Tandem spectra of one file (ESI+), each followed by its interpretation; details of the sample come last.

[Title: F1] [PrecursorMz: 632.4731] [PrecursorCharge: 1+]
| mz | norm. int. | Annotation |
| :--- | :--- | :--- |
| 57.0704 | 428 | C4H9+ |
| 67.0546 | 48 |  |
| 69.0702 | 44 |  |
| 71.0859 | 330 | C5H11+ |
| 81.0700 | 48 |  |
| 83.0862 | 31 |  |
| 85.1015 | 186 | C6H13+ |
| 87.0443 | 155 | C4H7O2+ |
| 89.0599 | 999 |  |
| 93.0699 | 56 | C7H9+ |
| 95.0492 | 40 | C6H7O+ |
| 95.0858 | 70 |  |
| 107.0857 | 117 |  |
| 109.1015 | 61 |  |
| 112.8680 | 28 |  |
| 119.0860 | 41 | C9H11+ |
| 121.0649 | 215 | C8H9O+ |
| 131.0708 | 36 | C6H11O3+ |
| 133.0860 | 547 |  |
| 135.0808 | 31 | C9H11O+ |
| 135.1164 | 47 |  |
| 145.1015 | 33 | C11H13+ |
| 147.0805 | 122 | C10H11O+ |
| 149.0961 | 44 | C10H13O+ |
| 163.1128 | 34 | C11H15O+ |
| 165.0917 | 215 | C10H13O2+ |
| 167.1072 | 40 |  |
| 173.0973 | 31 |  |
| 177.1126 | 135 |  |
| 204.0974 | 32 |  |
| 209.1181 | 35 | C12H17O3+ |
| 224.1174 | 37 |  |
| 289.2531 | 147 | C20H33O+ |
| 333.1688 | 48 |  |
| 333.2767 | 245 |  |
| 447.2548 | 37 |  |
$$$$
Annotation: Level 3: related to the [M+NH4]+ ion of Nonoxynol-9, CCCCCCCCCc1ccc(OCCOCCOCCOCCOCCOCCOCCOCCOCCO)cc1, with +CH2 -O (-1.9793 Da). Likely C34H62O9, observed as [M+NH4]+. Treat the relationship as a lead only. Elutes at 462 s.

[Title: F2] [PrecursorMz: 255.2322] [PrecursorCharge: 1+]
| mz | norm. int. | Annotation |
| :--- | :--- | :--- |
| 55.0548 | 462 | C4H7+ |
| 57.0340 | 226 | C3H5O+ |
| 57.0705 | 719 | C4H9+ |
| 67.0547 | 256 | C5H7+ |
| 69.0703 | 999 | C5H9+ |
| 71.0859 | 654 | C5H11+ |
| 79.0543 | 141 | C6H7+ |
| 81.0701 | 835 | C6H9+ |
| 83.0858 | 891 | C6H11+ |
| 85.0650 | 231 | C5H9O+ |
| 85.1014 | 323 | C6H13+ |
| 88.0758 | 279 |  |
| 93.0703 | 429 | C7H9+ |
| 95.0857 | 794 | C7H11+ |
| 97.0651 | 320 | C6H9O+ |
| 97.1014 | 704 | C7H13+ |
| 99.0804 | 296 | C6H11O+ |
| 107.0858 | 477 | C8H11+ |
| 109.1016 | 430 | C8H13+ |
| 111.1171 | 239 | C8H15+ |
| 113.0959 | 106 | C7H13O+ |
| 121.1012 | 469 |  |
| 123.1170 | 240 | C9H15+ |
| 125.0961 | 261 |  |
| 127.1118 | 120 | C8H15O+ |
| 135.1169 | 551 | C10H15+ |
| 139.1119 | 106 | C9H15O+ |
| 145.1018 | 102 |  |
| 149.1329 | 475 |  |
| 153.1278 | 122 | C10H17O+ |
| 163.1483 | 294 |  |
| 167.1426 | 105 | C11H19O+ loss of C5H12O |
| 177.1653 | 97 |  |
| 219.2120 | 664 | C16H27+ loss of 2 H2O |
| 237.2219 | 345 | C16H29O+ loss of H2O |
| 255.2340 | 136 | C16H31O2+ precursor |
$$$$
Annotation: The ion is C16H31O2+. Confidence 1.00. Elutes at 463 s.

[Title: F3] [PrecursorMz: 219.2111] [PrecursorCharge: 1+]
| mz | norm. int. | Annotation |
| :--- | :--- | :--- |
| 55.0548 | 64 | C4H7+ |
| 57.0704 | 64 | C4H9+ |
| 67.0546 | 163 | C5H7+ |
| 69.0703 | 155 | C5H9+ |
| 71.0858 | 23 |  |
| 79.0545 | 160 | C6H7+ |
| 81.0701 | 352 | C6H9+ |
| 83.0857 | 84 | C6H11+ |
| 85.1014 | 19 |  |
| 91.0543 | 23 |  |
| 93.0700 | 399 | C7H9+ |
| 95.0856 | 351 | C7H11+ |
| 96.0890 | 13 |  |
| 97.1014 | 63 | C7H13+ |
| 105.0699 | 16 |  |
| 107.0856 | 409 | C8H11+ |
| 109.1014 | 225 | C8H13+ |
| 111.1169 | 22 |  |
| 121.1013 | 582 |  |
| 122.1047 | 21 |  |
| 123.1169 | 162 | C9H15+ loss of C7H12 |
| 135.1170 | 630 | C10H15+ loss of C6H12 |
| 136.1206 | 27 |  |
| 137.1326 | 105 | C10H17+ loss of C6H10 |
| 149.1327 | 509 | C11H17+ loss of C5H10 |
| 150.1359 | 18 |  |
| 151.1481 | 36 | C11H19+ loss of C5H8 |
| 159.1169 | 21 |  |
| 163.1483 | 322 | C12H19+ loss of C4H8 |
| 164.1514 | 22 |  |
| 173.1324 | 17 |  |
| 177.1641 | 119 | C13H21+ loss of C3H6 |
| 191.1791 | 27 | C14H23+ loss of C2H4 |
| 219.2111 | 999 | C16H27+ precursor |
$$$$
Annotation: The ion is C16H27+. Confidence 1.00. Elutes at 464 s.

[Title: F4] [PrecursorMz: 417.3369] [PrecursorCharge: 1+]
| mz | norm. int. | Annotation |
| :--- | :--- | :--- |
| 57.0704 | 257 | C4H9+ |
| 67.0546 | 116 | C5H7+ |
| 69.0703 | 196 | C5H9+ |
| 71.0859 | 249 | C5H11+ |
| 81.0701 | 999 | C6H9+ |
| 83.0857 | 210 | C6H11+ |
| 85.1014 | 130 | C6H13+ |
| 93.0700 | 231 | C7H9+ |
| 95.0856 | 701 | C7H11+ |
| 97.1013 | 266 | C7H13+ |
| 105.0701 | 132 | C8H9+ |
| 107.0856 | 277 | C8H11+ |
| 109.1013 | 308 | C8H13+ |
| 111.1170 | 135 | C8H15+ |
| 119.0857 | 130 | C9H11+ |
| 121.1014 | 270 |  |
| 123.1171 | 147 | C9H15+ |
| 131.0857 | 129 | C10H11+ |
| 133.1011 | 176 |  |
| 135.1170 | 524 | C10H15+ |
| 145.1015 | 145 | C11H13+ |
| 147.1172 | 133 | C11H15+ |
| 149.1328 | 229 | C11H17+ |
| 159.1172 | 111 | C12H15+ |
| 161.1327 | 121 | C12H17+ |
| 163.1485 | 353 | C12H19+ |
| 177.1643 | 188 | C13H21+ |
| 191.1798 | 113 | C14H23+ |
| 227.1792 | 125 | C17H23+ |
| 261.2579 | 449 | C19H33+ |
| 341.2839 | 138 | C24H37O+ loss of C3H8O2 |
| 353.3211 | 263 | C26H41+ loss of CH2O2 + H2O |
| 371.3320 | 232 | C26H43O+ loss of CH2O2 |
| 381.3160 | 131 | C27H41O+ loss of 2 H2O |
| 399.3273 | 286 | C27H43O2+ loss of H2O |
| 417.3373 | 399 | C27H45O3+ precursor |
$$$$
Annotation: The ion is C27H45O3+. Confidence 1.00. Elutes at 465 s.
Ranked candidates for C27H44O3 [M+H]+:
- Calcitriol, C=C1C(=CC=C2CCCC3(C)C2CCC3C(C)CCCC(C)(C)O)CC(O)CC1O: 6%
- CC(C)CCCC(C)C1CCC2C3COC(=O)C4CC(=O)CCC4(C)C3CCC12C: 5%
- C=C1CCC(O)C(O)C1=CC=C1CCCC2(C)C1CCC2C(C)CCCC(C)(C)O: 4%
- something else: 85%

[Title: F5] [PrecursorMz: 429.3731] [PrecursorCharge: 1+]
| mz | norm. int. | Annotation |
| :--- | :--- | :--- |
| 57.0704 | 99 | C4H9+ |
| 69.0703 | 135 | C5H9+ |
| 71.0859 | 99 | C5H11+ |
| 81.0701 | 245 | C6H9+ |
| 83.0858 | 82 | C6H11+ |
| 85.1014 | 78 | C6H13+ |
| 93.0699 | 89 | C7H9+ |
| 95.0856 | 268 | C7H11+ |
| 97.1013 | 101 | C7H13+ |
| 105.0700 | 54 | C8H9+ |
| 107.0857 | 93 | C8H11+ |
| 109.1014 | 143 | C8H13+ |
| 111.1169 | 59 | C8H15+ |
| 119.0857 | 55 | C9H11+ |
| 121.1014 | 95 |  |
| 123.1170 | 74 | C9H15+ |
| 131.0855 | 45 | C10H11+ |
| 133.1013 | 91 |  |
| 135.1169 | 82 | C10H15+ |
| 137.1326 | 44 | C10H17+ |
| 145.1014 | 72 | C11H13+ |
| 147.1169 | 76 | C11H15+ |
| 149.1325 | 58 | C11H17+ |
| 157.1016 | 81 | C12H13+ |
| 159.1171 | 121 | C12H15+ |
| 161.1329 | 45 | C12H17+ |
| 163.1121 | 48 | C11H15O+ |
| 171.1170 | 46 | C13H15+ |
| 173.1327 | 52 | C13H17+ |
| 175.1121 | 126 | C12H15O+ |
| 185.1331 | 53 | C14H17+ |
| 187.1480 | 45 | C14H19+ |
| 199.1482 | 51 | C15H19+ |
| 393.3538 | 81 |  |
| 411.3682 | 118 |  |
| 429.3756 | 999 | C29H49O2+ precursor |
$$$$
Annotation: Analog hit: cholestan-6-oxo-3,5-diol (LMST01010126) | CC(C)CCCC(C)C1CCC2C3CC(=O)C4(O)CC(O)CCC4(C)C3CCC12C | [M+H-H2O]+ | delta +28.0313 | +C2H4. Ion formula C29H49O2+. Treat the relationship as a lead only. Elutes at 466 s.

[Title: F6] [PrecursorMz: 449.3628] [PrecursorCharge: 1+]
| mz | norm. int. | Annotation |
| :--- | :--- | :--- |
| 57.0704 | 477 | C4H9+ |
| 69.0703 | 581 | C5H9+ |
| 71.0859 | 533 | C5H11+ |
| 81.0702 | 794 | C6H9+ |
| 83.0857 | 336 | C6H11+ |
| 85.1014 | 493 | C6H13+ |
| 93.0699 | 300 | C7H9+ |
| 95.0856 | 999 | C7H11+ |
| 97.1015 | 312 | C7H13+ |
| 105.0700 | 258 | C8H9+ |
| 107.0857 | 617 | C8H11+ |
| 109.1013 | 661 | C8H13+ |
| 111.1170 | 317 | C8H15+ |
| 119.0858 | 416 | C9H11+ |
| 121.1013 | 489 |  |
| 123.1170 | 435 | C9H15+ |
| 131.0858 | 286 | C10H11+ |
| 133.1013 | 518 |  |
| 135.1169 | 427 | C10H15+ |
| 143.0706 | 609 | C7H11O3+ |
| 145.1012 | 334 | C11H13+ |
| 147.1171 | 396 | C11H15+ |
| 149.1327 | 394 | C11H17+ |
| 159.1172 | 315 | C12H15+ |
| 161.1327 | 366 | C12H17+ |
| 163.1486 | 296 | C12H19+ |
| 175.1487 | 298 | C13H19+ |
| 177.0915 | 370 | C11H13O2+ |
| 187.1484 | 353 | C14H19+ |
| 189.1641 | 298 | C14H21+ |
| 191.1071 | 290 | C12H15O2+ |
| 327.3053 | 289 | C24H39+ |
| 329.3201 | 410 | C24H41+ |
| 333.3156 | 460 | C23H41O+ |
| 413.3422 | 749 | C28H45O2+ loss of 2 H2O |
| 431.3529 | 872 | C28H47O3+ loss of H2O |
$$$$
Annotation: The ion is C28H49O4+. Confidence 0.98. Elutes at 466 s.

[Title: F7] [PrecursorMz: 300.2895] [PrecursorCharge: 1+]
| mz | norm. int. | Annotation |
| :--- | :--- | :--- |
| 55.0548 | 388 | C4H7+ |
| 57.0704 | 615 | C4H9+ |
| 67.0547 | 121 | C5H7+ |
| 69.0703 | 994 | C5H9+ |
| 71.0859 | 444 | C5H11+ |
| 72.0448 | 89 | C3H6NO+ |
| 72.0812 | 64 | C4H10N+ |
| 79.0545 | 67 | C6H7+ |
| 81.0702 | 326 | C6H9+ |
| 83.0858 | 999 | C6H11+ |
| 85.1014 | 230 | C6H13+ |
| 86.0603 | 110 | C4H8NO+ |
| 93.0700 | 170 | C7H9+ |
| 95.0856 | 313 | C7H11+ |
| 97.0650 | 162 | C6H9O+ |
| 97.1013 | 842 | C7H13+ |
| 100.0758 | 165 | C5H10NO+ |
| 107.0858 | 173 | C8H11+ |
| 109.1014 | 203 | C8H13+ |
| 111.0806 | 182 | C7H11O+ |
| 111.1170 | 380 | C8H15+ |
| 114.0915 | 149 | C6H12NO+ |
| 121.1013 | 207 |  |
| 123.1169 | 71 | C9H15+ |
| 125.0962 | 120 |  |
| 125.1326 | 88 | C9H17+ |
| 128.1073 | 71 | C7H14NO+ |
| 135.1168 | 226 | C10H15+ |
| 139.1116 | 72 | C9H15O+ |
| 149.1328 | 127 | C11H17+ |
| 163.1485 | 76 | C12H19+ |
| 240.2695 | 51 | C16H34N+ loss of C2H4O2 |
| 247.2417 | 142 | C18H31+ loss of 2 H2O + NH3 |
| 265.2533 | 73 | C18H33O+ loss of H2O + NH3 |
| 282.2790 | 190 | C18H36NO+ loss of H2O |
| 300.2898 | 800 | C18H38NO2+ precursor |
$$$$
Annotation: The ion is C18H38NO2+. Class: Fatty Acyls. Confidence 1.00. Elutes at 468 s.

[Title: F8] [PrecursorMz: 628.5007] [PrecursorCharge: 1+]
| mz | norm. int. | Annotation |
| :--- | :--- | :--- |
| 55.0548 | 28 | C4H7+ |
| 57.0705 | 251 | C4H9+ |
| 59.0496 | 36 |  |
| 69.0703 | 42 | C5H9+ |
| 71.0859 | 286 | C5H11+ |
| 73.0652 | 71 | C4H9O+ |
| 81.0700 | 29 |  |
| 83.0858 | 75 | C6H11+ |
| 85.1014 | 182 | C6H13+ |
| 87.0442 | 81 | C4H7O2+ |
| 89.0599 | 999 | C4H9O2+ |
| 95.0859 | 41 |  |
| 97.1012 | 60 | C7H13+ |
| 103.0754 | 29 |  |
| 107.0706 | 30 | C4H11O3+ |
| 109.1015 | 40 |  |
| 111.1169 | 33 | C8H15+ |
| 117.0913 | 85 | C6H13O2+ |
| 121.1013 | 30 |  |
| 133.0862 | 494 |  |
| 177.1127 | 129 | C8H17O4+ |
| 447.3466 | 42 |  |
$$$$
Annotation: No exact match. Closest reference: Polidocanol, CCCCCCCCCCCCOCCOCCOCCOCCOCCOCCOCCOCCOCCO ([M+NH4]+ 600.4681), shifted by +28.0313 (+C2H4). So [M+NH4]+ of C32H66O10. Probably C2H4 more (chain two carbons longer, or two methyls); the site is not known. Treat the relationship as a lead only. Elutes at 469 s.

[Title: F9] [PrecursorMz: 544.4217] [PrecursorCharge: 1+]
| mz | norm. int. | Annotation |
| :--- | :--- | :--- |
| 57.0704 | 400 | C4H9+ |
| 69.0702 | 31 |  |
| 71.0859 | 386 | C5H11+ |
| 81.0702 | 111 | C6H9+ |
| 83.0858 | 37 |  |
| 85.1015 | 279 | C6H13+ |
| 87.0444 | 118 | C4H7O2+ |
| 87.0894 | 23 |  |
| 89.0599 | 999 |  |
| 90.0625 | 25 |  |
| 91.0546 | 27 |  |
| 93.0701 | 116 | C7H9+ |
| 95.0858 | 119 | C7H11+ |
| 97.1016 | 34 |  |
| 99.1172 | 23 |  |
| 107.0855 | 40 | C8H11+ |
| 109.1015 | 34 |  |
| 119.0865 | 35 |  |
| 121.0650 | 542 | C8H9O+ |
| 121.1014 | 81 |  |
| 125.0963 | 36 |  |
| 131.0855 | 33 |  |
| 133.0862 | 574 |  |
| 135.0807 | 34 |  |
| 147.0807 | 122 | C10H11O+ |
| 149.0966 | 75 | C10H13O+ |
| 165.0914 | 357 | C10H13O2+ |
| 167.1062 | 29 |  |
| 177.1126 | 161 |  |
| 209.1172 | 176 | C12H17O3+ |
| 289.2532 | 92 | C20H33O+ |
| 333.2792 | 171 |  |
| 359.2065 | 316 | C18H31O7+ |
| 447.3479 | 81 | C28H47O4+ loss of C2H11NO3 |
| 507.9167 | 23 |  |
| 527.3992 | 36 |  |
$$$$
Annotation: C30H58NO7+; most likely C30H54O7 as [M+NH4]+. No structure assigned. Class: Benzene and substituted derivatives. Confidence 0.99. Elutes at 470 s.

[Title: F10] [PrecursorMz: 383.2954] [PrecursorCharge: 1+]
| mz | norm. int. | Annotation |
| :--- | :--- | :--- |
| 57.0338 | 34 | C3H5O+ |
| 57.0702 | 33 | C4H9+ |
| 67.0545 | 43 | C5H7+ |
| 69.0701 | 44 | C5H9+ |
| 71.0857 | 38 | C5H11+ |
| 79.0544 | 29 | C6H7+ |
| 81.0702 | 302 | C6H9+ |
| 83.0857 | 34 | C6H11+ |
| 93.0699 | 58 | C7H9+ |
| 95.0857 | 87 | C7H11+ |
| 97.1011 | 29 | C7H13+ |
| 105.0699 | 48 | C8H9+ |
| 107.0492 | 62 | C7H7O+ |
| 107.0856 | 76 | C8H11+ |
| 109.1013 | 94 | C8H13+ |
| 113.0959 | 33 | C7H13O+ |
| 119.0854 | 50 | C9H11+ |
| 121.1011 | 58 |  |
| 123.1166 | 31 | C9H15+ |
| 133.1017 | 56 |  |
| 135.1165 | 50 | C10H15+ |
| 145.1010 | 50 | C11H13+ |
| 147.1166 | 49 | C11H15+ |
| 149.1330 | 58 | C11H17+ |
| 157.1015 | 64 | C12H13+ |
| 159.1168 | 44 | C12H15+ |
| 161.1327 | 65 | C12H17+ |
| 163.1482 | 27 | C12H19+ |
| 173.1331 | 31 | C13H17+ |
| 175.1481 | 77 | C13H19+ |
| 187.1477 | 30 | C14H19+ |
| 189.1632 | 31 | C14H21+ |
| 229.1957 | 67 | C17H25+ |
| 284.2215 | 33 |  |
| 365.2833 | 16 | C26H37O+ loss of H2O |
| 383.2940 | 999 | C26H39O2+ precursor |
$$$$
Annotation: The ion is C26H39O2+. Confidence 0.99. Elutes at 470 s.

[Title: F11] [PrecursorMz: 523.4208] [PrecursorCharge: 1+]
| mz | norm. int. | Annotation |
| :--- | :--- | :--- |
| 55.0547 | 29 |  |
| 57.0705 | 306 | C4H9+ |
| 59.0497 | 31 |  |
| 67.0547 | 72 | C5H7+ |
| 69.0703 | 118 | C5H9+ |
| 71.0859 | 322 | C5H11+ |
| 73.0652 | 39 |  |
| 81.0701 | 109 | C6H9+ |
| 83.0858 | 124 | C6H11+ |
| 85.1014 | 219 | C6H13+ |
| 87.0442 | 173 | C4H7O2+ |
| 89.0599 | 999 |  |
| 93.0702 | 38 |  |
| 95.0857 | 114 | C7H11+ |
| 97.1012 | 176 | C7H13+ |
| 103.0756 | 22 |  |
| 107.0857 | 83 | C8H11+ |
| 109.1014 | 111 | C8H13+ |
| 111.1175 | 20 |  |
| 117.0911 | 39 |  |
| 119.0857 | 21 |  |
| 121.1015 | 26 |  |
| 125.0967 | 38 |  |
| 133.0861 | 406 |  |
| 135.1172 | 26 |  |
| 177.1125 | 89 |  |
| 211.0588 | 23 |  |
| 215.1288 | 33 |  |
| 227.1292 | 35 |  |
| 239.1489 | 30 |  |
| 269.2481 | 86 | C17H33O2+ |
| 279.0915 | 22 |  |
| 447.3480 | 44 |  |
$$$$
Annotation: C28H59O8+; most likely C28H58O8 as [M+H]+. No structure assigned. Class: Organooxygen compounds. Confidence 0.95. Elutes at 473 s.
Ranked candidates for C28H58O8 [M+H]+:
- CCCCCCCCCCCCCCOCCOCCOCCOCCOCCOCCOCCO: 48%
- CCCCCCCCCCCC(C)COCCOCCOCCOCCOCCOCCOCCO (in silico): 3%
- something else: 49%

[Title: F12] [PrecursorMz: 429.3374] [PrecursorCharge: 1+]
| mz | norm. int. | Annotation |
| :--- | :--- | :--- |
| 55.0548 | 256 | C4H7+ |
| 57.0704 | 431 | C4H9+ |
| 69.0703 | 615 | C5H9+ |
| 71.0860 | 606 | C5H11+ |
| 81.0701 | 729 | C6H9+ |
| 83.0858 | 454 | C6H11+ |
| 85.1013 | 316 |  |
| 93.0700 | 382 | C7H9+ |
| 95.0856 | 999 | C7H11+ |
| 97.1014 | 568 | C7H13+ |
| 105.0701 | 263 | C8H9+ |
| 107.0857 | 630 | C8H11+ |
| 109.1014 | 544 | C8H13+ |
| 111.1173 | 278 |  |
| 119.0857 | 371 | C9H11+ |
| 121.1014 | 627 |  |
| 123.1169 | 340 | C9H15+ |
| 125.0963 | 225 |  |
| 131.0859 | 231 | C10H11+ |
| 133.1015 | 279 |  |
| 135.1170 | 504 | C10H15+ |
| 145.1014 | 366 | C11H13+ |
| 147.1169 | 361 | C11H15+ |
| 149.1330 | 303 | C11H17+ |
| 153.1277 | 330 |  |
| 159.1174 | 217 | C12H15+ |
| 161.1323 | 245 | C12H17+ |
| 163.1484 | 243 | C12H19+ |
| 181.1224 | 351 |  |
| 187.1486 | 248 | C14H19+ |
| 189.1645 | 250 |  |
| 199.1331 | 319 |  |
| 231.2109 | 263 |  |
| 411.3258 | 311 |  |
| 411.3646 | 261 |  |
| 429.3390 | 498 | C28H45O3+ precursor |
$$$$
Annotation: Level 3: C28H44O3 | [M+H]+ | Ergosterol peroxide or isomer | CC(C)C(C)C=CC(C)C1CCC2C1(C)CCC1C23C=CC2(CC(O)CCC12C)OO3. Belongs to Steroids and steroid derivatives. Elutes at 474 s.

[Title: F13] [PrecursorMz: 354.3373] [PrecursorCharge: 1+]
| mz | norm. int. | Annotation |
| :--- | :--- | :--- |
| 55.0548 | 289 | C4H7+ |
| 57.0704 | 516 | C4H9+ |
| 67.0546 | 281 | C5H7+ |
| 69.0703 | 825 | C5H9+ |
| 71.0859 | 432 | C5H11+ |
| 81.0701 | 612 | C6H9+ |
| 83.0857 | 955 | C6H11+ |
| 85.1013 | 226 | C6H13+ |
| 93.0700 | 120 | C7H9+ |
| 95.0856 | 615 | C7H11+ |
| 97.0649 | 90 | C6H9O+ |
| 97.1013 | 999 | C7H13+ |
| 107.0855 | 125 | C8H11+ |
| 109.1013 | 383 | C8H13+ |
| 111.1169 | 495 | C8H15+ |
| 119.0857 | 98 |  |
| 121.1014 | 213 |  |
| 123.1169 | 232 | C9H15+ |
| 125.0961 | 95 |  |
| 125.1328 | 176 | C9H17+ |
| 133.1014 | 136 |  |
| 135.1171 | 172 | C10H15+ |
| 137.1326 | 125 | C10H17+ |
| 139.1119 | 79 | C9H15O+ |
| 141.1272 | 74 | C9H17O+ |
| 147.1170 | 135 |  |
| 149.1327 | 131 | C11H17+ |
| 155.1430 | 80 |  |
| 161.1326 | 140 |  |
| 165.1273 | 80 | C11H17O+ |
| 175.1487 | 117 |  |
| 189.1636 | 79 |  |
| 301.2891 | 153 |  |
| 319.2996 | 281 | C22H39O+ loss of H2O + NH3 |
| 337.3095 | 80 | C22H41O2+ loss of NH3 |
| 354.3375 | 175 | C22H44NO2+ precursor |
$$$$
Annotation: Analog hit: FA 22:1 amide | [M+H]+ | delta +15.9949 | +O. That gives C22H43NO2 ([M+H]+). Most simply an extra oxygen (hydroxylated or oxidized form), position undetermined. The formula is firmer than the structure. Elutes at 476 s.

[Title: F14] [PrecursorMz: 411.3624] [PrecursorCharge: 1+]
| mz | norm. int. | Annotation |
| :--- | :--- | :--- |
| 57.0704 | 160 | C4H9+ |
| 69.0703 | 247 | C5H9+ |
| 71.0859 | 172 | C5H11+ |
| 81.0701 | 303 | C6H9+ |
| 83.0857 | 157 | C6H11+ |
| 85.1014 | 111 | C6H13+ |
| 93.0700 | 128 | C7H9+ |
| 95.0857 | 425 | C7H11+ |
| 97.1013 | 155 | C7H13+ |
| 105.0699 | 146 | C8H9+ |
| 107.0856 | 194 | C8H11+ |
| 109.1014 | 268 | C8H13+ |
| 111.1170 | 104 | C8H15+ |
| 119.0858 | 133 | C9H11+ |
| 121.1014 | 156 |  |
| 123.1169 | 181 | C9H15+ |
| 131.0857 | 116 | C10H11+ |
| 133.1013 | 189 |  |
| 135.1170 | 147 | C10H15+ |
| 145.1013 | 241 | C11H13+ |
| 147.1171 | 269 | C11H15+ |
| 149.1328 | 129 | C11H17+ |
| 157.1015 | 328 | C12H13+ |
| 159.1170 | 301 | C12H15+ |
| 161.1328 | 145 | C12H17+ |
| 171.1170 | 150 | C13H15+ |
| 173.1329 | 132 | C13H17+ |
| 175.1120 | 407 | C12H15O+ |
| 185.1327 | 106 | C14H17+ |
| 189.1275 | 107 | C13H17O+ |
| 211.1482 | 99 | C16H19+ |
| 225.1640 | 92 | C17H21+ |
| 239.1798 | 115 | C18H23+ |
| 253.1953 | 151 | C19H25+ |
| 393.3530 | 424 | C29H45+ loss of H2O |
| 411.3643 | 999 | C29H47O+ precursor |
$$$$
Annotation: The ion is C29H47O+. Class: Steroids and steroid derivatives. Confidence 1.00. Elutes at 482 s.

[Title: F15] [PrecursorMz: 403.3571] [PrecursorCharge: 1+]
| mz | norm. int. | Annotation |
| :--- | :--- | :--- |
| 55.0548 | 85 | C4H7+ |
| 57.0705 | 274 | C4H9+ |
| 67.0547 | 116 | C5H7+ |
| 69.0703 | 266 | C5H9+ |
| 71.0859 | 367 | C5H11+ |
| 81.0702 | 884 | C6H9+ |
| 83.0856 | 165 | C6H11+ |
| 85.1014 | 282 | C6H13+ |
| 93.0700 | 206 | C7H9+ |
| 95.0857 | 528 | C7H11+ |
| 97.1014 | 183 | C7H13+ |
| 105.0699 | 75 | C8H9+ |
| 107.0857 | 271 | C8H11+ |
| 109.1014 | 280 | C8H13+ |
| 111.1172 | 104 | C8H15+ |
| 121.1014 | 428 |  |
| 123.1168 | 202 | C9H15+ |
| 133.1012 | 129 |  |
| 135.1170 | 999 | C10H15+ |
| 137.1328 | 80 | C10H17+ |
| 147.1173 | 82 | C11H15+ |
| 149.1330 | 241 | C11H17+ |
| 151.1484 | 45 | C11H19+ |
| 159.1168 | 79 | C12H15+ |
| 161.1327 | 93 | C12H17+ |
| 163.1484 | 350 | C12H19+ |
| 177.1639 | 222 | C13H21+ |
| 189.1642 | 46 | C14H21+ |
| 191.1799 | 89 | C14H23+ |
| 199.1490 | 49 | C15H19+ |
| 217.1230 | 43 |  |
| 275.2736 | 921 | C20H35+ |
| 276.2785 | 103 |  |
| 385.3086 | 271 |  |
| 385.3500 | 83 |  |
| 403.3610 | 90 | C27H47O2+ precursor |
$$$$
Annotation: The ion is C27H47O2+. Confidence 0.98. Elutes at 485 s.

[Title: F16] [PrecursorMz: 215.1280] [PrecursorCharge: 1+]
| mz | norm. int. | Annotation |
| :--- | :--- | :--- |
| 55.0183 | 8 | C3H3O+ |
| 55.0548 | 84 | C4H7+ |
| 67.0547 | 37 | C5H7+ |
| 69.0339 | 13 | C4H5O+ |
| 69.0704 | 14 | C5H9+ |
| 73.0289 | 11 | C3H5O2+ |
| 79.0546 | 34 | C6H7+ |
| 81.0701 | 31 | C6H9+ |
| 83.0857 | 126 | C6H11+ |
| 91.0543 | 6 | C7H7+ |
| 91.9305 | 8 |  |
| 93.0699 | 27 | C7H9+ |
| 95.0855 | 26 | C7H11+ |
| 97.1013 | 271 | C7H13+ |
| 99.0443 | 11 | C5H7O2+ |
| 107.0857 | 70 | C8H11+ |
| 109.1015 | 13 | C8H13+ |
| 121.1022 | 7 |  |
| 123.9545 | 11 |  |
| 125.0962 | 206 |  |
| 132.9554 | 33 |  |
| 133.1013 | 11 |  |
| 135.0806 | 26 | C9H11O+ loss of C2H8O3 |
| 145.1014 | 26 |  |
| 150.9660 | 66 |  |
| 151.9385 | 10 |  |
| 151.9678 | 8 |  |
| 159.1172 | 24 |  |
| 168.9775 | 8 |  |
| 173.1322 | 7 |  |
| 187.1487 | 10 |  |
| 189.1122 | 32 | C9H17O4+ loss of C2H2 |
| 197.1168 | 10 | C11H17O3+ loss of H2O |
| 215.1281 | 999 | C11H19O4+ precursor |
$$$$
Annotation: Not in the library, but it fragments like Azelaic acid (O=C(O)CCCCCCCC(=O)O) offset by +26.0157 = +C2H2. So [M+H]+ of C11H18O4. Treat the relationship as a lead only. Elutes at 486 s.

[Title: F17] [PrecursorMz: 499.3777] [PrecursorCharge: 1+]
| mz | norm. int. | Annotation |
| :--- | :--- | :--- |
| 55.0548 | 27 |  |
| 57.0704 | 34 |  |
| 69.0703 | 44 | C5H9+ |
| 71.0859 | 31 |  |
| 81.0701 | 140 | C6H9+ |
| 93.0700 | 34 |  |
| 95.0857 | 203 | C7H11+ |
| 97.1013 | 34 |  |
| 105.0700 | 160 | C8H9+ |
| 107.0856 | 106 | C8H11+ |
| 109.1014 | 127 | C8H13+ |
| 119.0858 | 106 | C9H11+ |
| 121.1013 | 149 |  |
| 123.1170 | 58 | C9H15+ |
| 133.1014 | 121 |  |
| 135.1171 | 112 | C10H15+ |
| 147.1170 | 103 | C11H15+ |
| 149.1327 | 89 | C11H17+ |
| 159.1165 | 67 | C12H15+ |
| 161.1327 | 127 | C12H17+ |
| 163.1485 | 106 | C12H19+ |
| 173.1328 | 58 | C13H17+ |
| 175.1484 | 588 | C13H19+ |
| 177.1644 | 35 |  |
| 187.1481 | 85 | C14H19+ |
| 189.1641 | 999 | C14H21+ |
| 190.1674 | 67 |  |
| 191.1796 | 611 | C14H23+ |
| 192.1834 | 28 |  |
| 203.1801 | 150 | C15H23+ |
| 217.1965 | 86 |  |
| 249.1851 | 70 | C16H25O2+ |
| 379.3362 | 123 | C28H43+ |
| 439.3578 | 117 | C30H47O2+ loss of C2H4O2 |
| 499.3845 | 188 | C32H51O4+ precursor |
$$$$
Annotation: The ion is C32H51O4+. Class: Prenol lipids. Confidence 1.00. Elutes at 489 s.

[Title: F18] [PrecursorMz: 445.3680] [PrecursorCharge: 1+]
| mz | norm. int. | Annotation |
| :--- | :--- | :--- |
| 57.0705 | 275 | C4H9+ |
| 69.0703 | 340 | C5H9+ |
| 71.0860 | 301 | C5H11+ |
| 81.0702 | 463 | C6H9+ |
| 83.0858 | 256 | C6H11+ |
| 85.1014 | 184 |  |
| 93.0702 | 186 | C7H9+ |
| 95.0857 | 588 | C7H11+ |
| 97.1014 | 252 | C7H13+ |
| 105.0700 | 135 | C8H9+ |
| 107.0857 | 420 | C8H11+ |
| 109.1013 | 481 | C8H13+ |
| 111.1170 | 167 | C8H15+ |
| 119.0858 | 162 | C9H11+ |
| 121.1014 | 273 |  |
| 123.1169 | 291 | C9H15+ |
| 131.0858 | 109 | C10H11+ |
| 133.1013 | 196 |  |
| 135.0807 | 327 | C9H11O+ |
| 135.1170 | 212 | C10H15+ |
| 137.1325 | 139 |  |
| 145.1014 | 229 | C11H13+ |
| 147.1172 | 228 | C11H15+ |
| 149.1327 | 163 | C11H17+ |
| 155.0705 | 110 |  |
| 159.1171 | 155 | C12H15+ |
| 161.1327 | 126 | C12H17+ |
| 163.1482 | 107 | C12H19+ |
| 173.0964 | 197 |  |
| 173.1327 | 112 | C13H17+ |
| 175.1121 | 225 | C12H15O+ |
| 191.1069 | 534 |  |
| 287.2009 | 359 |  |
| 409.3485 | 240 | C29H45O+ loss of 2 H2O |
| 427.3581 | 999 | C29H47O2+ loss of H2O |
| 428.3618 | 130 |  |
$$$$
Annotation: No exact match. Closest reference: cholestan-6-oxo-3,5-diol (LMST01010126), CC(C)CCCC(C)C1CCC2C3CC(=O)C4(O)CC(O)CCC4(C)C3CCC12C ([M+H-H2O]+ 401.3414), shifted by +44.0262 (+C2H4O). Ion formula C29H49O3+. The link is tentative. Elutes at 490 s.

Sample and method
Source: Homo sapiens
Mass spectrometer: Q Exactive
Method: C18 RP-UHPLC Q Exactive positive
Material: feces
Extract: 90% methanol
Swab type: S3
Project: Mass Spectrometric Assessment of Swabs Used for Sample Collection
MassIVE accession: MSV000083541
